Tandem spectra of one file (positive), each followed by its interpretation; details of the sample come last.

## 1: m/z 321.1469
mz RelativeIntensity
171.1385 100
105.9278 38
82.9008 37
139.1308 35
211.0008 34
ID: Unknown. Retention 9.9 min. CE 40.

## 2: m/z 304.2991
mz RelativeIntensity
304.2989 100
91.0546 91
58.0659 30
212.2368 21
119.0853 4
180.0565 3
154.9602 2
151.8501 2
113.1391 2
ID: Benzododecinium, CCCCCCCCCCCC[N+](C)(C)Cc1ccccc1 or a close isomer (C21H38N, [M]+). Class: Benzene and substituted derivatives. Retention 9.9 min. CE 40.
Peak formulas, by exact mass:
- 304.2989 C21H38N+ (precursor)
- 212.2368 C14H30N+ (C7H8 lost)
- 119.0853 C9H11+ (C12H27N lost)
- 91.0546 C7H7+
- 58.0659 C3H8N+
Candidates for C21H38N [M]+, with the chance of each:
- Benzododecinium, CCCCCCCCCCCC[N+](C)(C)Cc1ccccc1 97%
- none of these 3%

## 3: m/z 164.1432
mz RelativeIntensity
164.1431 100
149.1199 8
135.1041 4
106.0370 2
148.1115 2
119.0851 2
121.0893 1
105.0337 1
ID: Ion C11H18N+, likely [M+H]+ of C11H17N; structure open. Retention 9.8 min. CE 40.
Peak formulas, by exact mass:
- 164.1431 C11H18N+ (precursor)
- 149.1199 C10H15N+•
- 135.1041 C9H13N+•
- 121.0893 C8H11N+•
- 119.0851 C9H11+ (C2H7N lost)

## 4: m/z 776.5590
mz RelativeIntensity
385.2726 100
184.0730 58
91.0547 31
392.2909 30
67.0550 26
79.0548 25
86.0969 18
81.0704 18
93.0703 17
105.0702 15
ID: The ion is C45H79NO7P+. Class: Glycerophospholipids. Retention 9.9 min. CE 40.
Peak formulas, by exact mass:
- 392.2909 C24H40O4+•
- 184.0730 C5H15NO4P+
- 105.0702 C8H9+
- 93.0703 C7H9+
- 91.0547 C7H7+
- 86.0969 C5H12N+
- 81.0704 C6H9+
- 79.0548 C6H7+
- 67.0550 C5H7+

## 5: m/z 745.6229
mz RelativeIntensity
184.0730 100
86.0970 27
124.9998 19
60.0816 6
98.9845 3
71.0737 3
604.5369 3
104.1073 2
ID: sphingomyelin; SM 37:1;O2; C42H85N2O6P; [M+H]+. Retention 9.9 min. CE 40.
Peak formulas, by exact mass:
- 184.0730 C5H15NO4P+
- 124.9998 C2H6O4P+
- 86.0970 C5H12N+
- 60.0816 C3H10N+

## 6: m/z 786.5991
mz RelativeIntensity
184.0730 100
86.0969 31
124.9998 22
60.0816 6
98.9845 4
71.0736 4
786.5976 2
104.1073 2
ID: PC 36:2, C44H84NO8P, [M+H]+; phosphatidylcholine by its class-specific fragments. Retention 9.9 min. CE 40.
Peak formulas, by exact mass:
- 786.5976 C44H85NO8P+ (precursor)
- 184.0730 C5H15NO4P+
- 124.9998 C2H6O4P+
- 86.0969 C5H12N+
- 60.0816 C3H10N+

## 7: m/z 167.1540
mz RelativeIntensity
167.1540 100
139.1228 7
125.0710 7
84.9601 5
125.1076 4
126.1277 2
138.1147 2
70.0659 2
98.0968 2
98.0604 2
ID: The ion is C10H19N2+. Retention 9.9 min. CE 40.
Peak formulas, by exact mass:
- 167.1540 C10H19N2+ (precursor)
- 139.1228 C8H15N2+ (C2H4 lost)
- 126.1277 C8H16N+ (C2H3N lost)
- 125.1076 C7H13N2+ (C3H6 lost)
- 98.0968 C6H12N+ (C4H7N lost)
- 70.0659 C4H8N+ (C6H11N lost)

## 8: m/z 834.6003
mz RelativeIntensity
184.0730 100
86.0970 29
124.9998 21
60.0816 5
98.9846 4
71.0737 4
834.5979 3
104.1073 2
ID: Level 3: PC 40:6 | C48H84NO8P | [M+H]+. Retention 9.9 min. CE 40.
Peak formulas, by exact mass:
- 834.5979 C48H85NO8P+ (precursor)
- 184.0730 C5H15NO4P+
- 124.9998 C2H6O4P+
- 86.0970 C5H12N+
- 60.0816 C3H10N+

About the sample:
Organism or sample type: Mus musculus
Instrument: Thermo Q Exactive Plus Orbitrap
Study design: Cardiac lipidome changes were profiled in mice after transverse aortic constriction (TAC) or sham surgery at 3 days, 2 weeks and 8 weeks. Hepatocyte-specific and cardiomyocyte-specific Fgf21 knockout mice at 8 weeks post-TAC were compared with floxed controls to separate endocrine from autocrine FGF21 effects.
Run details: time: 3 days post-surgery; method: positive ion mode, reversed phase C18; treatment: sham surgery (control); material: heart; genotype: Fgf21 floxed control (wild type)
Data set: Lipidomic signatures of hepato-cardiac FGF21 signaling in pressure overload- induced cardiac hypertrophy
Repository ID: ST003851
